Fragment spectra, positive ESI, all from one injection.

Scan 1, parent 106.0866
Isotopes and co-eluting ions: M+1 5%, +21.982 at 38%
Minor (0-5%):
42.0340 [C2H4N+], 60.0445, 62.0604 [C2H8NO+], 71.0686, 83.0132, 84.0153, 89.0794
Intermediate (5-30%):
44.0496 [C2H6N+], 45.0336 [C2H5O+]
Dominant (30-100%):
70.0654 [C4H8N+], 88.0759 [C4H10NO+], 106.0865 [precursor]
-> [M+H]+, C4H11NO2, OCCNCCO, Diethanolamine [level 2]. RT 45 s. Collision energy 30.

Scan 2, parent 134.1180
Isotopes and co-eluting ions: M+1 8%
Minor (0-5%):
69.9003, 72.0811 [C4H10N+], 84.0892, 93.0847, 115.9641
Intermediate (5-30%):
90.0919 [C4H12NO+]
Dominant (30-100%):
134.1180 [precursor]
-> The ion is C6H16NO2+. RT 45 s. Collision energy 30.

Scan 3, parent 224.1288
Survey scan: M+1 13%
Minor (0-5%):
91.0547, 94.0736, 119.0494, 122.0686, 132.9591, 137.9644, 159.9463, 174.9940, 178.9580, 178.9914
Intermediate (5-30%):
58.0653 [C3H8N+], 60.0810 [C3H10N+], 79.0545 [C6H7+], 155.9753, 156.9837, 166.0584, 177.9570, 200.9729
Dominant (30-100%):
93.0701 [C7H9+], 121.0652 [C8H9O+], 165.0551 [C9H9O3+], 224.1288 [precursor]
-> The ion is C12H18NO3+. RT 46 s. Collision energy 30.

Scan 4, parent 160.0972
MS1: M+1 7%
Minor (0-5%):
56.9350, 90.9477, 96.0814, 113.9642, 115.0953, 131.9750, 135.9458, 136.9476, 137.9879, 142.0866, 153.9568, 154.9570
Intermediate (5-30%):
55.9346, 114.9718, 115.9735
Dominant (30-100%):
114.0917 [C6H12NO+], 160.0973 [precursor]
-> Ion C7H14NO3+, likely [M+H]+ of C7H13NO3; structure open. Class: Carboxylic acids and derivatives. RT 48 s. Collision energy 30.

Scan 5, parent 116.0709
Minor (0-5%):
42.0341, 71.0688, 72.9372, 75.9355, 90.9483
Intermediate (5-30%):
92.9485
Dominant (30-100%):
70.0654 [C4H8N+ pyrrolinium (proline/pyrrolidine immonium)], 74.9378, 116.0710 [precursor]
-> [M+H]+ of C5H9NO2: Proline, O=C(O)C1CCCN1. RT 49 s. Collision energy 30.
Candidates for C5H9NO2 [M+H]+, with the chance of each: Proline, O=C(O)C1CCCN1 96%; other 4%

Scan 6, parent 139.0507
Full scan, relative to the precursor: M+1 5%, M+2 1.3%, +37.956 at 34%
Minor (0-5%):
55.9442, 56.9651, 57.9351, 89.0685, 93.0452 [C5H5N2+], 94.0654, 98.9558, 103.9044, 115.9711, 122.0437
Intermediate (5-30%):
55.9346, 80.9452, 95.0606 [C5H7N2+], 114.9717, 116.9655, 116.9726
Dominant (30-100%):
121.0399 [C6H5N2O+], 139.0506 [precursor]
-> Ion C6H7N2O2+, likely [M+H]+ of C6H6N2O2; structure open. RT 50 s. Collision energy 30.
Candidates for C6H6N2O2 [M+H]+, with the chance of each: Urocanic acid, O=C(O)C=Cc1cnc[nH]1 23%; 1H-1,4-diazepine-6-carboxylic acid, O=C(O)C1=CNC=CN=C1 16%; other 61%

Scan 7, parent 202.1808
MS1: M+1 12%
Minor (0-5%):
57.0702, 63.0636, 81.0703 [C6H9+], 83.0857 [C6H11+], 85.0650 [C5H9O+], 88.0759 [C4H10NO+], 123.1173 [C9H15+], 146.1181 [C7H16NO2+]
Intermediate (5-30%):
103.0951
Dominant (30-100%):
62.0603 [C2H8NO+], 102.0916 [C5H12NO+], 202.1808 [precursor]
-> 4-Hydroxy-1-(2-hydroxyethyl)-2,2,6,6-tetramethylpiperidine, C11H23NO2, [M+H]+, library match (level 2). SMILES CC1(C)CC(O)CC(C)(C)N1CCO. RT 52 s. Collision energy 30.

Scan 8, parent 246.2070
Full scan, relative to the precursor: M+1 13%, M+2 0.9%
Minor (0-5%):
57.0701, 59.0493, 81.0701, 84.0810, 85.0651 [C5H9O+], 103.0757 [C5H11O2+], 103.0951, 107.0902, 128.1073, 129.0913 [C7H13O2+], 147.1217, 165.1143, 184.1706, 190.1443
Intermediate (5-30%):
62.0602 [C2H8NO+], 73.0286 [C3H5O2+], 106.0865 [C4H12NO2+], 123.1171 [C9H15+], 124.0872
Dominant (30-100%):
102.0916 [C5H12NO+], 146.1180 [C7H16NO2+], 246.2073 [precursor]
-> Ion C13H28NO3+, likely [M+H]+ of C13H27NO3; structure open. RT 52 s. Collision energy 30.
Candidates for C13H27NO3 [M+H]+, with the chance of each: CC1(C)CC(O)CC(C)(C)N1CCOCCO (in silico) 18%; CC1(C)CC(OCCO)CC(C)(C)N1CCO 5%; CC(C)(O)CON1C(C)(C)CC(O)CC1(C)C 3%; other 74%

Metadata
Organism: Acinetobacter johnsonii
MS platform: Thermo Orbitrap Exploris 120
This injection: strain: isolate F22; material: sterilized milk culture; method: positive ion mode; group: psychrophile; treatment: psychrophilic isolate inoculated, 6.5 C for 10 days; chromatography: Reversed phase; ACQUITY UPLC HSS T3 (150 x 2.1mm,1.8um)
Dataset: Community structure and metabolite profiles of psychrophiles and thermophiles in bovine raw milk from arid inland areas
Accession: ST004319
